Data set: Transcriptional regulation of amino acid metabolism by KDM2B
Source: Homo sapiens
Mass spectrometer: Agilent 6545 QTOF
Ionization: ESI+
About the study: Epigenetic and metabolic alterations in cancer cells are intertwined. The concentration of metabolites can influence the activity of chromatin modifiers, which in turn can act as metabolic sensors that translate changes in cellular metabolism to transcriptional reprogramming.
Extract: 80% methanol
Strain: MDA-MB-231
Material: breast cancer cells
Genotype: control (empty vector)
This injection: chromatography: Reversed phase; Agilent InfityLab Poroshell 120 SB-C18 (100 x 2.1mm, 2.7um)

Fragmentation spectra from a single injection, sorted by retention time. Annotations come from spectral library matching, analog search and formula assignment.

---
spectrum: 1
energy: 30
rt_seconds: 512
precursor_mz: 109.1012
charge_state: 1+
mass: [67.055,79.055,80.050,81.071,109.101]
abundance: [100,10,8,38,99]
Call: Composition C8H13+; not identified further.
Fragment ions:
- 109.101 = C8H13+ precursor
- 81.071 = C6H9+ (loss of C2H4)
- 79.055 = C6H7+ (loss of C2H6)
- 67.055 = C5H7+ (loss of C3H6)

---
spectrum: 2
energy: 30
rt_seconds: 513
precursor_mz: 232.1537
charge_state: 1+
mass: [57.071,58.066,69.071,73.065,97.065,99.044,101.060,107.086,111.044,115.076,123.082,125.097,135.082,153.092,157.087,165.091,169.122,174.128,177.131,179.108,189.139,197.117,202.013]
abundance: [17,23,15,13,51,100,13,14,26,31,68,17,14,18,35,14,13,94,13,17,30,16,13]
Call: Composition C11H22NO4+; not identified further.
Fragment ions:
- 197.117 = C11H17O3+ (loss of H2O + NH3)
- 169.122 = C10H17O2+ (loss of CH5NO2)
- 165.091 = C10H13O2+ (loss of CH9NO2)
- 157.087 = C8H13O3+ (loss of C3H9NO)
- 153.092 = C9H13O2+ (loss of C2H9NO2)
- 135.082 = C9H11O+ (loss of C2H11NO3)
- 125.097 = C8H13O+
- 123.082 = C8H11O+
- 115.076 = C6H11O2+
- 111.044 = C6H7O2+
- 107.086 = C8H11+
- 101.060 = C5H9O2+
- 99.044 = C5H7O2+
- 97.065 = C6H9O+
- 73.065 = C4H9O+
- 69.071 = C5H9+
- 57.071 = C4H9+

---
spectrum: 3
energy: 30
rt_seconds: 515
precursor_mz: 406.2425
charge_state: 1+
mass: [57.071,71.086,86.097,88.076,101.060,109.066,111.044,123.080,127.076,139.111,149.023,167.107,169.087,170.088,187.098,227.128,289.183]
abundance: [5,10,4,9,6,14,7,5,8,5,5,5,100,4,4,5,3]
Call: The ion is best explained as C19H36NO8+.
Fragment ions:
- 227.128 = C12H19O4+
- 169.087 = C9H13O3+
- 167.107 = C10H15O2+
- 149.023 = C8H5O3+
- 139.111 = C9H15O+
- 127.076 = C7H11O2+
- 123.080 = C8H11O+
- 111.044 = C6H7O2+
- 109.066 = C7H9O+
- 101.060 = C5H9O2+
- 71.086 = C5H11+
- 57.071 = C4H9+

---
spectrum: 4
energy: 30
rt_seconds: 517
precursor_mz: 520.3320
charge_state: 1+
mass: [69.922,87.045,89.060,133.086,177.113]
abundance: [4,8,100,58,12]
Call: undecaethylene glycol, C22H46O12, [M+NH4]+, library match (level 2). SMILES OCCOCCOCCOCCOCCOCCOCCOCCOCCOCCOCCO.
Fragment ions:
- 177.113 = C8H17O4+
- 133.086 = C6H13O3+
- 89.060 = C4H9O2+
- 87.045 = C4H7O2+

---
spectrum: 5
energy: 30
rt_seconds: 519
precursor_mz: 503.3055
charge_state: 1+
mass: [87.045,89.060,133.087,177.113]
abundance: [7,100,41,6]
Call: [M+H]+, C22H46O12, OCCOCCOCCOCCOCCOCCOCCOCCOCCOCCOCCO, undecaethylene glycol [level 2].
Fragment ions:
- 177.113 = C8H17O4+
- 133.087 = C6H13O3+
- 89.060 = C4H9O2+
- 87.045 = C4H7O2+

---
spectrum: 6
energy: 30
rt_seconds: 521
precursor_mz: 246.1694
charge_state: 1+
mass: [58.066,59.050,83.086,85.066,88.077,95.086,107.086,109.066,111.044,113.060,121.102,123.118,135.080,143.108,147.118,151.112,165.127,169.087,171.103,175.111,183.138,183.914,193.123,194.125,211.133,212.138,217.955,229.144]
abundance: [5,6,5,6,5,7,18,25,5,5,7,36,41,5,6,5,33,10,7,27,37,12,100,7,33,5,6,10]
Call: C12H24NO4+; most likely C12H20O4 as [M+NH4]+. No structure assigned.
Structure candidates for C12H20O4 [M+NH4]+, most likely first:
- 4-hydroxy-3,5-dimethyl-6-[(2S)-4-oxopentan-2-yl]oxan-2-one, CC(=O)CC(C)C1OC(=O)C(C)C(O)C1C: 0.15
- not listed: 0.85
Fragment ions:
- 229.144 = C12H21O4+ (loss of NH3)
- 211.133 = C12H19O3+ (loss of H2O + NH3)
- 193.123 = C12H17O2+ (loss of 2 H2O + NH3)
- 183.138 = C11H19O2+ (loss of CH5NO2)
- 171.103 = C9H15O3+ (loss of C3H9NO)
- 169.087 = C9H13O3+ (loss of C3H11NO)
- 151.112 = C10H15O+ (loss of C2H9NO3)
- 147.118 = C11H15+ (loss of CH9NO4)
- 143.108 = C8H15O2+
- 135.080 = C9H11O+
- 123.118 = C9H15+
- 121.102 = C9H13+
- 113.060 = C6H9O2+
- 111.044 = C6H7O2+
- 109.066 = C7H9O+
- 107.086 = C8H11+
- 95.086 = C7H11+
- 85.066 = C5H9O+
- 83.086 = C6H11+
- 59.050 = C3H7O+

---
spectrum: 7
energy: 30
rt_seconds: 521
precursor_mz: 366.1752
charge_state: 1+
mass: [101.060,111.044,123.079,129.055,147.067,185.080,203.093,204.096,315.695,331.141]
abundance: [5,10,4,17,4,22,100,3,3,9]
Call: C15H28NO9+; most likely C15H24O9 as [M+NH4]+. No structure assigned.
Structure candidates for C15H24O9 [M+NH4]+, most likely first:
- O=C(O)CCCCC(=O)OCC(CO)OC(=O)CCCCC(=O)O: 0.30
- O=C(O)CCCCC(=O)OCC(O)COC(=O)CCCCC(=O)O (in silico): 0.10
- not listed: 0.60
Fragment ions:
- 331.141 = C15H23O8+ (loss of H2O + NH3)
- 203.093 = C9H15O5+
- 129.055 = C6H9O3+
- 111.044 = C6H7O2+
- 101.060 = C5H9O2+

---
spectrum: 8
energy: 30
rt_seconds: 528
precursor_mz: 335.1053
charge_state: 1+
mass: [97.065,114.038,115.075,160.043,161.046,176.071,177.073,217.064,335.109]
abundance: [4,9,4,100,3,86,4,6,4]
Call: Putatively Penicillin G (C16H18N2O4S, [M+H]+): CC1(C)SC2C(NC(=O)Cc3ccccc3)C(=O)N2C1C(=O)O.
Fragment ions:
- 335.109 = C16H19N2O4S+ precursor
- 176.071 = C10H10NO2+
- 160.043 = C6H10NO2S+
- 114.038 = C5H8NS+

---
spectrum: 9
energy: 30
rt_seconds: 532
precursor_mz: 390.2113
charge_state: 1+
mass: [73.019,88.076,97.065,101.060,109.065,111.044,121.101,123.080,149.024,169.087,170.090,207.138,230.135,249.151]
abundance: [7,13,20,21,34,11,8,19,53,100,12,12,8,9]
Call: Composition C18H32NO8+; not identified further.
Fragment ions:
- 207.138 = C13H19O2+
- 169.087 = C9H13O3+
- 149.024 = C8H5O3+
- 123.080 = C8H11O+
- 121.101 = C9H13+
- 111.044 = C6H7O2+
- 109.065 = C7H9O+
- 101.060 = C5H9O2+
- 97.065 = C6H9O+

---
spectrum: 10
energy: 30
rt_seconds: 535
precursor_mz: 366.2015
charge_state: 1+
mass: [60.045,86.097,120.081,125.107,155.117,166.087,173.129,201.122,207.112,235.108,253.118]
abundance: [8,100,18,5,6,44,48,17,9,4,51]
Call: C18H28N3O5+; most likely C18H27N3O5 as [M+H]+. No structure assigned.
Structure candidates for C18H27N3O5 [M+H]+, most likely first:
- Ile-Ser-Phe, CCC(C)C(N)C(=O)NC(CO)C(=O)NC(Cc1ccccc1)C(=O)O: 0.50
- Leu-Ser-Phe, CC(C)CC(N)C(=O)NC(CO)C(=O)NC(Cc1ccccc1)C(=O)O: 0.12
- not listed: 0.38
Fragment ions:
- 173.129 = C8H17N2O2+
- 166.087 = C9H12NO2+
- 125.107 = C7H13N2+
- 120.081 = C8H10N+
- 86.097 = C5H12N+
- 60.045 = C2H6NO+

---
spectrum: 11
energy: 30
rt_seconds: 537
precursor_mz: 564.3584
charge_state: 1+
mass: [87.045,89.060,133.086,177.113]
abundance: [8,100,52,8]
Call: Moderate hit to dodecaethylene glycol, OCCOCCOCCOCCOCCOCCOCCOCCOCCOCCOCCOCCO; C24H50O13 as [M+NH4]+. The formula is firmer than the structure.
Fragment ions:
- 177.113 = C8H17O4+
- 133.086 = C6H13O3+
- 89.060 = C4H9O2+
- 87.045 = C4H7O2+

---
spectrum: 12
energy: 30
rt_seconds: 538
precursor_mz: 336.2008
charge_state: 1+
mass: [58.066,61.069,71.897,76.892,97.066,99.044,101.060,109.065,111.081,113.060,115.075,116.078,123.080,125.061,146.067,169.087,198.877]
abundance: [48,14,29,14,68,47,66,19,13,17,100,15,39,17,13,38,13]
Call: Composition C15H30NO7+; not identified further.
Fragment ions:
- 169.087 = C9H13O3+
- 125.061 = C7H9O2+
- 123.080 = C8H11O+
- 115.075 = C6H11O2+
- 113.060 = C6H9O2+
- 111.081 = C7H11O+
- 109.065 = C7H9O+
- 101.060 = C5H9O2+
- 99.044 = C5H7O2+
- 97.066 = C6H9O+

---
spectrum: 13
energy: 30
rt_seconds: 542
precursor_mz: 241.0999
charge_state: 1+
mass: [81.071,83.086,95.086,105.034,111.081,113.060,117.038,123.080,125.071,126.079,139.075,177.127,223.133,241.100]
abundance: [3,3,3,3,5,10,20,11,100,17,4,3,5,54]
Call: Level 4: C11H16N2O2S | [M+H]+.
Fragment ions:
- 241.100 = C11H17N2O2S+ precursor
- 125.071 = C6H9N2O+
- 123.080 = C8H11O+
- 117.038 = C5H9OS+
- 113.060 = C6H9O2+
- 111.081 = C7H11O+

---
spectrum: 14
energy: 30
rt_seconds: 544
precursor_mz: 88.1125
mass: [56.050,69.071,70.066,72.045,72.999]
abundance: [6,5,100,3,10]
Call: Unknown.

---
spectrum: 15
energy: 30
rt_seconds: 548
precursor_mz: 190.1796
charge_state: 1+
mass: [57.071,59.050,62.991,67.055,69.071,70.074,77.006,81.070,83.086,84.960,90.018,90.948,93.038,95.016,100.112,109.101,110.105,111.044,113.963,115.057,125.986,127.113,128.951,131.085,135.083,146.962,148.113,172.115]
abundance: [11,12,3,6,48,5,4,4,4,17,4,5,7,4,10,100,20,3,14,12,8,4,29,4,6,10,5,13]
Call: C10H24NO2+; most likely C10H20O2 as [M+NH4]+. No structure assigned.
Fragment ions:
- 109.101 = C8H13+ (loss of C2H11NO2)
- 83.086 = C6H11+
- 69.071 = C5H9+
- 67.055 = C5H7+
- 59.050 = C3H7O+
- 57.071 = C4H9+

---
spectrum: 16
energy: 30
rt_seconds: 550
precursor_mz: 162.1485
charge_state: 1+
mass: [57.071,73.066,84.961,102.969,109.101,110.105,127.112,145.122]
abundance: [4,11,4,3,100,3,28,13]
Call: C8H20NO2+; most likely C8H16O2 as [M+NH4]+. No structure assigned.
Fragment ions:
- 145.122 = C8H17O2+ (loss of NH3)
- 127.112 = C8H15O+ (loss of H2O + NH3)
- 109.101 = C8H13+ (loss of 2 H2O + NH3)
- 73.066 = C4H9O+ (loss of C4H11NO)
- 57.071 = C4H9+

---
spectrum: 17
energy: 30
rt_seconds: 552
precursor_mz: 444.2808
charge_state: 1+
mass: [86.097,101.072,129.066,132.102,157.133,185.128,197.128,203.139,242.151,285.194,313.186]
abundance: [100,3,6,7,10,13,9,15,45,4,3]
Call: C20H38N5O6+; most likely C20H37N5O6 as [M+H]+. No structure assigned.
Fragment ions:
- 242.151 = C11H20N3O3+
- 203.139 = C9H19N2O3+
- 185.128 = C9H17N2O2+
- 157.133 = C8H17N2O+
- 132.102 = C6H14NO2+
- 129.066 = C5H9N2O2+
- 86.097 = C5H12N+

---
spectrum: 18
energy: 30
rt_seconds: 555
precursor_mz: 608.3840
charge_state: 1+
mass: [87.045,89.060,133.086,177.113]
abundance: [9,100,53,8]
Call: Tentative: HO-PEG13-OH (C26H54O14, [M+NH4]+), OCCOCCOCCOCCOCCOCCOCCOCCOCCOCCOCCOCCOCCO, or a close isomer.
Fragment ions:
- 177.113 = C8H17O4+
- 133.086 = C6H13O3+
- 89.060 = C4H9O2+
- 87.045 = C4H7O2+

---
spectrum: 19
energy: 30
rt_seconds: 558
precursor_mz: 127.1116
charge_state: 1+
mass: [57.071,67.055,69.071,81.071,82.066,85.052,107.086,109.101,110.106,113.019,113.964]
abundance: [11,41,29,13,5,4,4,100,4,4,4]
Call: C8H15O+; most likely C8H14O as [M+H]+. No structure assigned.
Structure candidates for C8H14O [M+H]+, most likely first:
- sulcatone, CC(=O)CCC=C(C)C: 0.44
- 5-Octen-2-one, CCC=CCCC(C)=O: 0.05
- 3,5-dimethylcyclohexanone, CC1CC(=O)CC(C)C1: 0.04
- 5-Methyl-5-hepten-2-one, CC=C(C)CCC(C)=O: 0.03
- not listed: 0.44
Fragment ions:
- 109.101 = C8H13+ (loss of H2O)
- 81.071 = C6H9+ (loss of C2H6O)
- 69.071 = C5H9+ (loss of C3H6O)
- 67.055 = C5H7+ (loss of C3H8O)
- 57.071 = C4H9+ (loss of C4H6O)

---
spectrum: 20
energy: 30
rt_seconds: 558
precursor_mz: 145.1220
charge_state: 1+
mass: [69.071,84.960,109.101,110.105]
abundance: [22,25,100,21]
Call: C8H17O2+; most likely C8H16O2 as [M+H]+. No structure assigned.
Fragment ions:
- 109.101 = C8H13+ (loss of 2 H2O)
- 69.071 = C5H9+ (loss of C3H8O2)
